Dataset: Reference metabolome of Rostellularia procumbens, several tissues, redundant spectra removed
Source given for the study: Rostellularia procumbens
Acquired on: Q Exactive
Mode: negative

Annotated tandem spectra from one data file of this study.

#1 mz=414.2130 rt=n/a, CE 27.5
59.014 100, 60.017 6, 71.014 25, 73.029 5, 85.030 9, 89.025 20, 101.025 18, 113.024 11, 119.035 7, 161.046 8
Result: The ion is C20H32NO8-.
Peak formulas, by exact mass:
- 161.046: C6H9O5-
- 119.035: C4H7O4-
- 113.024: C5H5O3-
- 101.025: C4H5O3-
- 89.025: C3H5O3-
- 85.030: C4H5O2-
- 73.029: C3H5O2-
- 71.014: C3H3O2-
- 59.014: C2H3O2-

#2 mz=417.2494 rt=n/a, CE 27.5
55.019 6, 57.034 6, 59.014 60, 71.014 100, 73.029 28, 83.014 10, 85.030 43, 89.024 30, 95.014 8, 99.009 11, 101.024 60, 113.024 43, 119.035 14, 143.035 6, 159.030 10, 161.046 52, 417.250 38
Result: The ion is C21H37O8-. Likely class: Prenol lipids.
Peak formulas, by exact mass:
- 417.250: precursor
- 161.046: C6H9O5-
- 159.030: C6H7O5-
- 143.035: C6H7O4-
- 119.035: C4H7O4-
- 113.024: C5H5O3-
- 101.024: C4H5O3-
- 99.009: C4H3O3-
- 95.014: C5H3O2-
- 89.024: C3H5O3-
- 85.030: C4H5O2-
- 83.014: C4H3O2-
- 73.029: C3H5O2-
- 71.014: C3H3O2-
- 59.014: C2H3O2-
- 57.034: C3H5O-
- 55.019: C3H3O-

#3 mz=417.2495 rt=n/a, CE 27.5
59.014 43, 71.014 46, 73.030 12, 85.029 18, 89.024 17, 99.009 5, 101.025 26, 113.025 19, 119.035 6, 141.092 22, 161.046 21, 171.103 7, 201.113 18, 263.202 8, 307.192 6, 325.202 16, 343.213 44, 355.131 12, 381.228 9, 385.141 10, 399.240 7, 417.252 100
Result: Formula only (level 4): ion C21H37O8-; adduct uncertain.
Peak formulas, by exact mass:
- 417.252: precursor
- 399.240: C21H35O7- (H2O lost)
- 381.228: C21H33O6- (2 H2O lost)
- 343.213: C18H31O6- (C3H6O2 lost)
- 325.202: C18H29O5- (C3H8O3 lost)
- 307.192: C18H27O4- (C3H10O4 lost)
- 263.202: C17H27O2- (C4H10O6 lost)
- 201.113: C10H17O4-
- 171.103: C9H15O3-
- 161.046: C6H9O5-
- 141.092: C8H13O2-
- 119.035: C4H7O4-
- 113.025: C5H5O3-
- 101.025: C4H5O3-
- 99.009: C4H3O3-
- 89.024: C3H5O3-
- 85.029: C4H5O2-
- 73.030: C3H5O2-
- 71.014: C3H3O2-
- 59.014: C2H3O2-

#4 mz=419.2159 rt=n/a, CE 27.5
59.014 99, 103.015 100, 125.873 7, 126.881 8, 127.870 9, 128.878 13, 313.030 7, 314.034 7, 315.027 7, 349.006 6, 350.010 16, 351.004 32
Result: No annotation.

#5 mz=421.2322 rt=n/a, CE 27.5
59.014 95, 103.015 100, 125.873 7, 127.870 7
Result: No confident match or formula.

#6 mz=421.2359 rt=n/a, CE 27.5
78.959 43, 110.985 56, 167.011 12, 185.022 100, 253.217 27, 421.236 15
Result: Likely formula C20H39O7P ([M-H]-, ion C20H38O7P-). Likely class: Glycerophospholipids.
Peak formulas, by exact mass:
- 421.236: precursor
- 253.217: C16H29O2- (C4H9O5P lost)
- 185.022: C4H10O6P-
- 167.011: C4H8O5P-
- 110.985: CH4O4P-
- 78.959: O3P-
Possible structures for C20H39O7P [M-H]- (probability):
- CCCCCCC=CCCCCCCCC(=O)OCC(O)COP(=O)(O)OC (in silico) 17%
- none of these 83%

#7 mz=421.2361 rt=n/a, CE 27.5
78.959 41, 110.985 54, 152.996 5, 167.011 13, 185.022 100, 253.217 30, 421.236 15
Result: Likely formula C20H39O7P ([M-H]-, ion C20H38O7P-). Likely class: Glycerophospholipids.
Peak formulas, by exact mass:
- 421.236: precursor
- 253.217: C16H29O2- (C4H9O5P lost)
- 185.022: C4H10O6P-
- 167.011: C4H8O5P-
- 152.996: C3H6O5P-
- 110.985: CH4O4P-
- 78.959: O3P-
Possible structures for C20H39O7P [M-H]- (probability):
- CCCCCCC=CCCCCCCCC(=O)OCC(O)COP(=O)(O)OC (in silico) 17%
- none of these 83%

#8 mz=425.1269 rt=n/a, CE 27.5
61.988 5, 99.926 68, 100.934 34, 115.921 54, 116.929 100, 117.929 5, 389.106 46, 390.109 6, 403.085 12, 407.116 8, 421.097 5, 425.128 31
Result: Not annotated.

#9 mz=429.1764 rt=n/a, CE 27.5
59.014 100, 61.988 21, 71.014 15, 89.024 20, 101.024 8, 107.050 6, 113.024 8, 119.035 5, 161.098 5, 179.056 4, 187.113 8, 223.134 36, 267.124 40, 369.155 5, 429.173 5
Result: The ion is C20H29O10-.
Peak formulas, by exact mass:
- 429.173: precursor
- 369.155: C18H25O8- (C2H4O2 lost)
- 267.124: C14H19O5- (C6H10O5 lost)
- 223.134: C13H19O3-
- 187.113: C13H15O-
- 179.056: C6H11O6-
- 161.098: C11H13O-
- 119.035: C4H7O4-
- 113.024: C5H5O3-
- 107.050: C7H7O-
- 101.024: C4H5O3-
- 89.024: C3H5O3-
- 71.014: C3H3O2-
- 59.014: C2H3O2-

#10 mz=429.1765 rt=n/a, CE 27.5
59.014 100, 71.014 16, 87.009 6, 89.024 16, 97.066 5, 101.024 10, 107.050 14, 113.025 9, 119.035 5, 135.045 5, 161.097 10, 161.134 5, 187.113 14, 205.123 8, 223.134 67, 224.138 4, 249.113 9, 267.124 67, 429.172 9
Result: Likely formula C20H30O10 ([M-H]-, ion C20H29O10-).
Peak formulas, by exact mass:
- 429.172: precursor
- 267.124: C14H19O5- (C6H10O5 lost)
- 249.113: C14H17O4- (C6H12O6 lost)
- 223.134: C13H19O3-
- 205.123: C13H17O2-
- 187.113: C13H15O-
- 161.134: C12H17-
- 161.097: C11H13O-
- 135.045: C8H7O2-
- 119.035: C4H7O4-
- 113.025: C5H5O3-
- 107.050: C7H7O-
- 101.024: C4H5O3-
- 97.066: C6H9O-
- 89.024: C3H5O3-
- 87.009: C3H3O3-
- 71.014: C3H3O2-
- 59.014: C2H3O2-

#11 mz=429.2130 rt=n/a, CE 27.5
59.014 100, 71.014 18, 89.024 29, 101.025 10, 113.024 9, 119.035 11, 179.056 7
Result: Likely formula C21H34O9 ([M-H]-, ion C21H33O9-).
Peak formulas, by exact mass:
- 179.056: C6H11O6-
- 119.035: C4H7O4-
- 113.024: C5H5O3-
- 101.025: C4H5O3-
- 89.024: C3H5O3-
- 71.014: C3H3O2-
- 59.014: C2H3O2-

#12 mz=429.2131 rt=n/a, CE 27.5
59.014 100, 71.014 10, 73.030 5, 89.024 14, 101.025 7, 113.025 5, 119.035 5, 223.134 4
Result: The ion is C21H33O9-.
Peak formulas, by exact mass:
- 223.134: C13H19O3-
- 119.035: C4H7O4-
- 113.025: C5H5O3-
- 101.025: C4H5O3-
- 89.024: C3H5O3-
- 73.030: C3H5O2-
- 71.014: C3H3O2-
- 59.014: C2H3O2-

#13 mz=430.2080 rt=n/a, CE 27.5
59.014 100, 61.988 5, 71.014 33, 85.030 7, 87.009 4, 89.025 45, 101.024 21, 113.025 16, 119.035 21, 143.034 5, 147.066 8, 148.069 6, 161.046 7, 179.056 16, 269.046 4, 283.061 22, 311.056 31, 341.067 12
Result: The ion is C20H32NO9-.
Peak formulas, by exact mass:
- 179.056: C6H11O6-
- 161.046: C6H9O5-
- 147.066: C6H11O4-
- 119.035: C4H7O4-
- 113.025: C5H5O3-
- 101.024: C4H5O3-
- 89.025: C3H5O3-
- 87.009: C3H3O3-
- 85.030: C4H5O2-
- 71.014: C3H3O2-
- 59.014: C2H3O2-

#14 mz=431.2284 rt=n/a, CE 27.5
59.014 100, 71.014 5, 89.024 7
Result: The ion is C21H35O9-.
Peak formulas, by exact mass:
- 89.024: C3H5O3-
- 71.014: C3H3O2-
- 59.014: C2H3O2-

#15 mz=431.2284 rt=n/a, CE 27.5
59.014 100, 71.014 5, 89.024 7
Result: The ion is C21H35O9-.
Peak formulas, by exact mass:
- 89.024: C3H5O3-
- 71.014: C3H3O2-
- 59.014: C2H3O2-

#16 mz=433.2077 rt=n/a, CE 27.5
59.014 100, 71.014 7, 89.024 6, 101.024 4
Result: The ion is C20H33O10-.
Peak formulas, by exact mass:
- 101.024: C4H5O3-
- 89.024: C3H5O3-
- 71.014: C3H3O2-
- 59.014: C2H3O2-

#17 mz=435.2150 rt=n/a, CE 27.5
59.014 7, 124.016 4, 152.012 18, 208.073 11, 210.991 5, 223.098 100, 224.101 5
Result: Unknown.

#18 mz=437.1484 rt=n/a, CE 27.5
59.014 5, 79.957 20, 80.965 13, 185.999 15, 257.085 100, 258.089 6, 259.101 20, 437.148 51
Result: Not annotated.

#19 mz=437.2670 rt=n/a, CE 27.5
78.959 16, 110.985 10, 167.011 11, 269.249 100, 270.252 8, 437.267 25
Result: Likely formula C21H43O7P ([M-H]-, ion C21H42O7P-). Likely class: Glycerophospholipids.
Peak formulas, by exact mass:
- 437.267: precursor
- 269.249: C17H33O2- (C4H9O5P lost)
- 167.011: C4H8O5P-
- 110.985: CH4O4P-
- 78.959: O3P-
Possible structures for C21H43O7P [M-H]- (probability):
- CCCCCCCCCCCCCCCCC(=O)OCC(O)COP(=O)(O)OC (in silico) 15%
- CCCCCCCCCCCCCCCCC(=O)OC(CO)COP(=O)(O)OC (in silico) 3%
- none of these 82%

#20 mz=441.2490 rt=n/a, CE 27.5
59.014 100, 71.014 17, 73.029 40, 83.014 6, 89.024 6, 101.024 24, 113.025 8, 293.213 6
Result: Likely formula C23H38O8 ([M-H]-, ion C23H37O8-).
Peak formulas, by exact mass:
- 293.213: C18H29O3- (C5H8O5 lost)
- 113.025: C5H5O3-
- 101.024: C4H5O3-
- 89.024: C3H5O3-
- 83.014: C4H3O2-
- 73.029: C3H5O2-
- 71.014: C3H3O2-
- 59.014: C2H3O2-
